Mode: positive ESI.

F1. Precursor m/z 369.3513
[67.054,224] "C5H7+"
[81.070,461] "C6H9+"
[93.070,218] "C7H9+"
[95.086,455] "C7H11+"
[105.070,243] "C8H9+"
[109.101,408] "C8H13+"
[135.117,289] "C10H15+"
[147.117,517] "C11H15+"
[161.132,394] "C12H17+"
[369.351,1000] "precursor"
Call: Ion formula C27H45+; adduct and structure open. Likely class: Steroids and steroid derivatives. (p = 1.00). RT 13 s.

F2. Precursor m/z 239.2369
[55.935,277]
[57.070,1000] "C4H9+"
[67.054,488] "C5H7+"
[69.070,286] "C5H9+"
[71.086,531] "C5H11+"
[81.070,580] "C6H9+"
[95.086,722] "C7H11+"
[185.901,279]
[203.883,319]
[215.912,389]
Call: Ion formula C16H31O+; adduct and structure open. (p = 0.99). RT 13 s.

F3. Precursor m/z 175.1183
[60.056,434]
[70.065,1000] "C4H8N+"
[72.081,48] "C4H10N+"
[112.087,44] "C5H10N3+ (CH5NO2 lost)"
[116.071,353] "C5H10NO2+ (*CCCC(N)C(=O)O)"
[130.098,152] "C5H12N3O+ (CH3NO lost)"
[158.092,113] "C6H12N3O2+ (NH3 lost)"
[175.119,442] "precursor"
Call: [M+H]+, C6H14N4O2, N=C(N)NCCCC(N)C(=O)O, Arginine [level 2]. Belongs to Organic acids and derivatives > Carboxylic acids and derivatives. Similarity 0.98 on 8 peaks. RT 15 s.

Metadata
Source: Mus musculus
Instrument: Q Exactive
Sample metadata: time: 89 days post infection; treatment: uninfected control; method: reverse phase C8, positive ESI, Q Exactive Plus, ddMS2; material: colon contents
Study: Mice GIMap Large-Intestine Positive
Repository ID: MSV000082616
